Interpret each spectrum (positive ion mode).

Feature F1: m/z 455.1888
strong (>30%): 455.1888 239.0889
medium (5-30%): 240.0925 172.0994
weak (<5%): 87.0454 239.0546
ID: The ion is C20H32NaO10+. This ion alone may not settle the call. (p = 0.93). RT = 2.3 min.
Peak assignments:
- 239.0889 = C10H16NaO5+
- 455.1888 = precursor

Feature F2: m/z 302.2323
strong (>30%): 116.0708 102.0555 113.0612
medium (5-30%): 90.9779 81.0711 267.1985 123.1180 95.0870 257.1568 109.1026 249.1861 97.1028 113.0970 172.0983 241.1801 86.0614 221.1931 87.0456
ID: The ion is C16H32NO4+. (p = 0.94). RT = 4.8 min.
Peak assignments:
- 81.0711 = C6H9+
- 113.0970 = C7H13O+
- 123.1180 = C9H15+
- 172.0983 = C8H14NO3+
- 241.1801 = C14H25O3+ (C2H7NO lost)
- 249.1861 = C16H25O2+ (2 H2O + NH3 lost)

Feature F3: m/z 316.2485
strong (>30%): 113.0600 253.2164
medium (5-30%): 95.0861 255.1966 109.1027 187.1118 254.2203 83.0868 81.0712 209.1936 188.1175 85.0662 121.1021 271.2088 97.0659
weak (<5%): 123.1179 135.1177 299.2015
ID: The ion is C17H34NO4+. (p = 0.99). RT = 5.2 min.
Peak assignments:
- 83.0868 = C6H11+
- 95.0861 = C7H11+
- 97.0659 = C6H9O+
- 113.0600 = C6H9O2+
- 121.1021 = C9H13+
- 123.1179 = C9H15+
- 135.1177 = C10H15+
- 253.2164 = C16H29O2+ (CH5NO2 lost)
- 255.1966 = C15H27O3+ (C2H7NO lost)

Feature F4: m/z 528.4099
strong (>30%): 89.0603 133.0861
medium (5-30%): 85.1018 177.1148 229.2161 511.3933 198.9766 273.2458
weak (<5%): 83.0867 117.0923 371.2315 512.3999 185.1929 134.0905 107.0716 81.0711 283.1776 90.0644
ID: Ion C26H58NO9+, likely [M+NH4]+ of C26H54O9; structure open. (p = 0.93). RT = 5.2 min.
Structure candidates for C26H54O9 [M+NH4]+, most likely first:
- 47% CCCCCCCCCCOCCOCCOCCOCCOCCOCCOCCOCCO
- 8% CC(C)CCCCCCCOCCOCCOCCOCCOCCOCCOCCOCCO
- 4% CCCCCC(CCC)COCCOCCOCCOCCOCCOCCOCCOCCO
- 41% none of these
Peak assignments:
- 85.1018 = C6H13+
- 89.0603 = C4H9O2+
- 133.0861 = C6H13O3+
- 177.1148 = C11H15NO+•
- 229.2161 = C14H29O2+

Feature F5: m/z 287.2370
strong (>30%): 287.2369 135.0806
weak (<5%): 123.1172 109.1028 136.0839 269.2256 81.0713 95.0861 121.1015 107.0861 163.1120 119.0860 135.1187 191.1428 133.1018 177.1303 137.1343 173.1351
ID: The ion is C20H31O+. (p = 1.00). RT = 5.8 min.
Peak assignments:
- 95.0861 = C7H11+
- 107.0861 = C8H11+
- 119.0860 = C9H11+
- 121.1015 = C9H13+
- 123.1172 = C9H15+
- 133.1018 = C10H13+
- 135.0806 = C9H11O+
- 163.1120 = C11H15O+
- 191.1428 = C13H19O+ (C7H12 lost)
- 287.2369 = precursor

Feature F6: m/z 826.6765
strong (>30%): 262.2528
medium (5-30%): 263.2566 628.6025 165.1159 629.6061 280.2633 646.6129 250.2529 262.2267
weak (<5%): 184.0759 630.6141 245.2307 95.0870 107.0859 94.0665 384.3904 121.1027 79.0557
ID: Ion C48H92NO9+, likely [M+H]+ of C48H91NO9; structure open. (p = 0.98). RT = 6.1 min.
Peak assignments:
- 107.0859 = C8H11+
- 184.0759 = C12H10NO+
- 250.2529 = C17H32N+
- 262.2528 = C18H32N+
- 280.2633 = C18H34NO+
- 629.6061 = C46H77+
- 646.6129 = C42H80NO3+

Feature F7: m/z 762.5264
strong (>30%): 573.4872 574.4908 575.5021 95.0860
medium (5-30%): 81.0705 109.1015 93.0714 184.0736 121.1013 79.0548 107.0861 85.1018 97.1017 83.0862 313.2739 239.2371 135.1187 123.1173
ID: Level 3: PG 34:3 | C40H73O10P | [M+NH4]+. RT = 6.2 min.
Peak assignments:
- 79.0548 = C6H7+
- 81.0705 = C6H9+
- 83.0862 = C6H11+
- 85.1018 = C6H13+
- 95.0860 = C7H11+
- 97.1017 = C7H13+
- 107.0861 = C8H11+
- 109.1015 = C8H13+
- 121.1013 = C9H13+
- 123.1173 = C9H15+
- 239.2371 = C16H31O+
- 313.2739 = C19H37O3+

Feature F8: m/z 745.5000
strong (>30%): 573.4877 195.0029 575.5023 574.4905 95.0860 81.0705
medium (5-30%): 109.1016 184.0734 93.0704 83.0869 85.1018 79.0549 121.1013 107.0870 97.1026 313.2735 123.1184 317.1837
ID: Ion C40H74O10P+, likely [M+H]+ of C40H73O10P; structure open. (p = 0.95). RT = 7.8 min.
Peak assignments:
- 79.0549 = C6H7+
- 81.0705 = C6H9+
- 85.1018 = C6H13+
- 93.0704 = C7H9+
- 95.0860 = C7H11+
- 109.1016 = C8H13+
- 121.1013 = C9H13+
- 184.0734 = C9H12O4+•
- 573.4877 = C37H65O4+

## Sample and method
MS platform: Q-Exactive
Method: Q-Exactive LC-MS/MS
Run type: blank
Data set: 3D-Maize I
